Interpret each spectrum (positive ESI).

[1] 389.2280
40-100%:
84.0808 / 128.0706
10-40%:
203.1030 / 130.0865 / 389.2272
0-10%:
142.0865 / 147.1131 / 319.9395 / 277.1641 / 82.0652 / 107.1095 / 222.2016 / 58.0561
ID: Ion C18H33N2O7+, likely [M+H]+ of C18H32N2O7; structure open. Class: Carboxylic acids and derivatives. RT = 1.8 min.
Peaks:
82.0652 = C5H8N+
84.0808 = C5H10N+
128.0706 = C6H10NO2+
130.0865 = C6H12NO2+
142.0865 = C7H12NO2+
147.1131 = C6H15N2O2+
203.1030 = C8H15N2O4+
277.1641 = C13H25O6+
389.2272 = C18H33N2O7+ precursor

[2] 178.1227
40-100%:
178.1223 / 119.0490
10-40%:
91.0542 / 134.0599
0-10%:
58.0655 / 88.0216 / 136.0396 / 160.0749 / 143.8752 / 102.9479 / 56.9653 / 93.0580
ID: Composition C11H16NO+; not identified further. RT = 1.3 min.
Candidates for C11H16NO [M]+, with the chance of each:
0.15 trimethyl(phenacyl)azanium, C[N+](C)(C)CC(=O)c1ccccc1
0.05 (2-formylphenyl)methyl-trimethylazanium, C[N+](C)(C)Cc1ccccc1C=O
0.80 other
Peaks:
58.0655 = C3H8N+
91.0542 = C7H7+
119.0490 = C8H7O+
134.0599 = C8H8NO+
178.1223 = C11H16NO+ precursor

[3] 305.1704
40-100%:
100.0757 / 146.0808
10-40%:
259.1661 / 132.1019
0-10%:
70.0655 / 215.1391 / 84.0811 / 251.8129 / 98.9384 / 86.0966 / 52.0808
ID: Ion C13H25N2O6+, likely [M+H]+ of C13H24N2O6; structure open. Class: Carboxylic acids and derivatives. RT = 1.0 min.
Candidates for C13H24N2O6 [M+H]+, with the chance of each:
0.05 CCC(C)C(NC(=O)C(NC(C)C(=O)O)C(C)O)C(=O)O (in silico)
0.05 CCC(C)C(NC(=O)C(C)NC(C(=O)O)C(C)O)C(=O)O (in silico)
0.90 other
Peaks:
70.0655 = C4H8N+
84.0811 = C5H10N+
100.0757 = C5H10NO+
132.1019 = C6H14NO2+
146.0808 = C6H12NO3+
215.1391 = C10H19N2O3+
259.1661 = C12H23N2O4+

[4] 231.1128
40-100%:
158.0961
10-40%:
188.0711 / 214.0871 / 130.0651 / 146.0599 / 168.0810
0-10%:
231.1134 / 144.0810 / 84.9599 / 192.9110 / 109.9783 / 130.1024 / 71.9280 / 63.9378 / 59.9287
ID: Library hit: Tetrahydroharman-3-carboxylic acid; C13H14N2O2; [M+H]+; C(=O)(O)C1Cc2c([nH]c3ccccc23)C(C)N1. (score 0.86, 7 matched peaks). RT = 1.9 min.
Peaks:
130.0651 = C9H8N+ indolylmethyl (quinolinium)
144.0810 = C10H10N+
146.0599 = C9H8NO+
158.0961 = C11H12N+
168.0810 = C12H10N+
188.0711 = C11H10NO2+
214.0871 = C13H12NO2+
231.1134 = C13H15N2O2+ precursor

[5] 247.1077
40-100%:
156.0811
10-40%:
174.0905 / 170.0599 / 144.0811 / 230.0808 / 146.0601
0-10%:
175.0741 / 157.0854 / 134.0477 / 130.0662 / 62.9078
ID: Ion C13H15N2O3+, likely [M+H]+ of C13H14N2O3; structure open. RT = 1.5 min.
Candidates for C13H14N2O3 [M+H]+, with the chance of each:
0.36 O=C(O)C1Cc2c([nH]c3ccccc23)C(CO)N1
0.04 N-Acetyltryptophan, CC(=O)NC(Cc1c[nH]c2ccccc12)C(=O)O
0.60 other
Peaks:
144.0811 = C10H10N+
146.0601 = C9H8NO+
156.0811 = C11H10N+
170.0599 = C11H8NO+
174.0905 = C11H12NO+
230.0808 = C13H12NO3+

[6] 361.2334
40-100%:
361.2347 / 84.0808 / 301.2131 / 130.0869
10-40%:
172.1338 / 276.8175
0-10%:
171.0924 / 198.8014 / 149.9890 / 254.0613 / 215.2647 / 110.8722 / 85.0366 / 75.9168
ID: Ion C17H33N2O6+, likely [M+H]+ of C17H32N2O6; structure open. RT = 1.7 min.
Peaks:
84.0808 = C5H10N+
130.0869 = C6H12NO2+
171.0924 = C11H11N2+
172.1338 = C9H18NO2+
301.2131 = C15H29N2O4+
361.2347 = C17H33N2O6+ precursor

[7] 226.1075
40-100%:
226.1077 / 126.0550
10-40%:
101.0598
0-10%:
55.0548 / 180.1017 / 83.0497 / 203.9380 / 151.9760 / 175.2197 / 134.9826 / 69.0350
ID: Ion C11H16NO4+, likely [M+H]+ of C11H15NO4; structure open. RT = 1.8 min.
Candidates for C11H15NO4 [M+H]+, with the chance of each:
0.17 5-(3-hydroxy-2-methyl-4-oxo-1-pyridinyl)pentanoic acid, Cc1c(O)c(=O)ccn1CCCCC(=O)O
0.06 Cc1cc(O)cc(=O)n1CCCCC(=O)O (in silico)
0.77 other
Peaks:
55.0548 = C4H7+
83.0497 = C5H7O+
101.0598 = C5H9O2+
126.0550 = C6H8NO2+
180.1017 = C10H14NO2+
226.1077 = C11H16NO4+ precursor

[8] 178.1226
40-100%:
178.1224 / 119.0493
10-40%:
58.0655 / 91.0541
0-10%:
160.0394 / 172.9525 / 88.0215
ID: Composition C11H16NO+; not identified further. RT = 1.9 min.
Candidates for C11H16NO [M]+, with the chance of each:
0.28 (3-formylphenyl)methyl-trimethylazanium, C[N+](C)(C)Cc1cccc(C=O)c1
0.27 (2-formylphenyl)methyl-trimethylazanium, C[N+](C)(C)Cc1ccccc1C=O
0.16 trimethyl(phenacyl)azanium, C[N+](C)(C)CC(=O)c1ccccc1
0.04 (4-formylphenyl)methyl-trimethylazanium, C[N+](C)(C)Cc1ccc(C=O)cc1
0.25 other
Peaks:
58.0655 = C3H8N+
91.0541 = C7H7+
119.0493 = C8H7O+
178.1224 = C11H16NO+ precursor

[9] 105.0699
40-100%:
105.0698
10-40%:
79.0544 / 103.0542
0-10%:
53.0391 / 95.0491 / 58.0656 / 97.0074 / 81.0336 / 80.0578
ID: Composition C8H9+; not identified further. RT = 0.7 min.
Peaks:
53.0391 = C4H5+
79.0544 = C6H7+
105.0698 = C8H9+ precursor

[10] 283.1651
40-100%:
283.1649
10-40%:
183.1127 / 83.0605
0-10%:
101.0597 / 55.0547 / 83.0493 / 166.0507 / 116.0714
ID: Best ion formula, uncertain: C14H23N2O4+. RT = 1.0 min.
Candidates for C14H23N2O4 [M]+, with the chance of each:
0.16 Cc1n(CCCCC(=O)O)cc[n+]1CCCCC(=O)O (in silico)
0.84 other
Peaks:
55.0547 = C4H7+
83.0493 = C5H7O+
83.0605 = C4H7N2+
101.0597 = C5H9O2+
183.1127 = C9H15N2O2+
283.1649 = C14H23N2O4+ precursor

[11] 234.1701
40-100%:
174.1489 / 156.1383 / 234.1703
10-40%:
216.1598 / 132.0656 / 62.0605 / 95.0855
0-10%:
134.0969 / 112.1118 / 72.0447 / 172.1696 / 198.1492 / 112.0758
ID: Ion C11H24NO4+, likely [M+H]+ of C11H23NO4; structure open. RT = 1.9 min.
Candidates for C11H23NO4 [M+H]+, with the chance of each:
0.10 CCCCCC(O)C(CC(=O)O)NCCO (in silico)
0.90 other
Peaks:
62.0605 = C2H8NO+
72.0447 = C3H6NO+
95.0855 = C7H11+
112.1118 = C7H14N+
132.0656 = C5H10NO3+
134.0969 = C9H12N+
156.1383 = C9H18NO+
172.1696 = C10H22NO+
174.1489 = C9H20NO2+
216.1598 = C11H22NO3+
234.1703 = C11H24NO4+ precursor

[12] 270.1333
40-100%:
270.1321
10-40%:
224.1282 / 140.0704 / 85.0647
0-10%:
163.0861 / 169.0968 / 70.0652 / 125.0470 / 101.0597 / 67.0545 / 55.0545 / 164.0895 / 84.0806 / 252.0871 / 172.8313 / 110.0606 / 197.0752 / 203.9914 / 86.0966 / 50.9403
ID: Best ion formula, uncertain: C13H20NO5+. RT = 0.7 min.
Peaks:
55.0545 = C4H7+
67.0545 = C5H7+
70.0652 = C4H8N+
84.0806 = C5H10N+
85.0647 = C5H9O+
86.0966 = C5H12N+
101.0597 = C5H9O2+
110.0606 = C6H8NO+
140.0704 = C7H10NO2+
224.1282 = C12H18NO3+
270.1321 = C13H20NO5+ precursor

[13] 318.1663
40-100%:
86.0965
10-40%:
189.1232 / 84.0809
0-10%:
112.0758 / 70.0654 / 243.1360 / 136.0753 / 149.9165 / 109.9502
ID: Ion C13H24N3O6+, likely [M+H]+ of C13H23N3O6; structure open. RT = 0.6 min.
Candidates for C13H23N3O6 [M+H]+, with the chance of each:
0.17 gamma-Glu-Leu-Gly, CC(C)CC(NC(=O)CCC(N)C(=O)O)C(=O)NCC(=O)O
0.83 other
Peaks:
84.0809 = C5H10N+
86.0965 = C5H12N+
112.0758 = C6H10NO+
189.1232 = C8H17N2O3+

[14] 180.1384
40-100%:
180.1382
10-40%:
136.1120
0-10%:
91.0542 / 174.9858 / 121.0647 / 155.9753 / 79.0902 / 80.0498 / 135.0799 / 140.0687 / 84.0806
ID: Composition C11H18NO+; not identified further. RT = 1.0 min.
Peaks:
80.0498 = C5H6N+
84.0806 = C5H10N+
91.0542 = C7H7+
121.0647 = C8H9O+
135.0799 = C9H11O+
136.1120 = C9H14N+
180.1382 = C11H18NO+ precursor

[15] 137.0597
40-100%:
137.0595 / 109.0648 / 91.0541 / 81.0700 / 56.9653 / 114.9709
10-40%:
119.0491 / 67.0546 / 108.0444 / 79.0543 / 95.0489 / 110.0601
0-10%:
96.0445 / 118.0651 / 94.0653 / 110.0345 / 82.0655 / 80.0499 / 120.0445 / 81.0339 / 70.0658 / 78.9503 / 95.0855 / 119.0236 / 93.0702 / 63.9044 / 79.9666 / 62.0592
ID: Composition C8H9O2+; not identified further. RT = 0.6 min.
Candidates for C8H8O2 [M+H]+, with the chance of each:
0.13 Phenylacetic acid, O=C(O)Cc1ccccc1
0.03 5-[(E)-but-2-enylidene]furan-2-one, CC=CC=C1C=CC(=O)O1
0.84 other
Peaks:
67.0546 = C5H7+
79.0543 = C6H7+
81.0339 = C5H5O+
81.0700 = C6H9+
91.0541 = C7H7+
93.0702 = C7H9+
95.0489 = C6H7O+
109.0648 = C7H9O+
119.0491 = C8H7O+
137.0595 = C8H9O2+ precursor

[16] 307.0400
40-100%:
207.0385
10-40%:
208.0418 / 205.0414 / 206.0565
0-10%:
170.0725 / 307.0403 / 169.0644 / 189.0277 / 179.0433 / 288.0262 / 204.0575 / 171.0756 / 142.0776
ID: Unknown. RT = 0.6 min

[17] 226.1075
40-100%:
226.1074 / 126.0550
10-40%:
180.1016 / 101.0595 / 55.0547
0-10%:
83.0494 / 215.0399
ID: Ion C11H16NO4+, likely [M+H]+ of C11H15NO4; structure open. RT = 1.3 min.
Candidates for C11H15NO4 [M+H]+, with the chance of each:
0.17 5-(3-hydroxy-2-methyl-4-oxo-1-pyridinyl)pentanoic acid, Cc1c(O)c(=O)ccn1CCCCC(=O)O
0.06 Cc1cc(O)cc(=O)n1CCCCC(=O)O (in silico)
0.77 other
Peaks:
55.0547 = C4H7+
83.0494 = C5H7O+
101.0595 = C5H9O2+
126.0550 = C6H8NO2+
180.1016 = C10H14NO2+
226.1074 = C11H16NO4+ precursor

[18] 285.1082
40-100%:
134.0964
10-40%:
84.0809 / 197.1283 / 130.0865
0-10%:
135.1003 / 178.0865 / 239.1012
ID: C12H17N2O6+ fits the precursor and fragments; [M+H]+ of C12H16N2O6. Structure not assigned. RT = 1.9 min.
Peaks:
84.0809 = C5H10N+
130.0865 = C6H12NO2+
134.0964 = C9H12N+
197.1283 = C10H17N2O2+

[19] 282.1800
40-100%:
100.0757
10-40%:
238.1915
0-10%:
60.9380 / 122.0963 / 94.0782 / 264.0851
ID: Composition C14H24N3O3+; not identified further. RT = 2.0 min.
Peaks:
100.0757 = C5H10NO+
122.0963 = C8H12N+
238.1915 = C13H24N3O+

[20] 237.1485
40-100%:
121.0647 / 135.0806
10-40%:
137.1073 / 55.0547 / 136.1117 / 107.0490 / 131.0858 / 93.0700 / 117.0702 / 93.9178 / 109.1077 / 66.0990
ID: Composition C14H21O3+; not identified further. RT = 2.0 min.
Peaks:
55.0547 = C4H7+
93.0700 = C7H9+
107.0490 = C7H7O+
117.0702 = C9H9+
121.0647 = C8H9O+
131.0858 = C10H11+
135.0806 = C9H11O+

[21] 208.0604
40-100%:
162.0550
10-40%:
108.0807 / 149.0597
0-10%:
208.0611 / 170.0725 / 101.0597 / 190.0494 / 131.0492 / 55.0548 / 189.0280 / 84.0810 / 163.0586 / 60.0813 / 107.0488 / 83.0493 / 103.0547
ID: Ion C10H10NO4+, likely [M+H]+ of C10H9NO4; structure open. RT = 0.6 min.
Peaks:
55.0548 = C4H7+
108.0807 = C7H10N+
131.0492 = C9H7O+
149.0597 = C9H9O2+
162.0550 = C9H8NO2+
190.0494 = C10H8NO3+
208.0611 = C10H10NO4+ precursor

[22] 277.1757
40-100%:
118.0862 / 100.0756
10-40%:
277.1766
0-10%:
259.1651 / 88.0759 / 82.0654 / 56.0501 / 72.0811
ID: Ion C12H25N2O5+, likely [M+H]+ of C12H24N2O5; structure open. RT = 0.7 min.
Peaks:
100.0756 = C5H10NO+
118.0862 = C5H12NO2+
259.1651 = C12H23N2O4+
277.1766 = C12H25N2O5+ precursor

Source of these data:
Species: Mus musculus
Acquired on: Q Exactive
Sleep: ad libitum
Treatment: MV
Strain: C57BL/6N
Time: surgery
Latitude and longitude as deposited: 42.06 N, 87.67 W
Method: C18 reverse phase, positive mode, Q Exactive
Material: stool
Extract: methanol-water (1:1)
Data set: ONR Primary - Stool
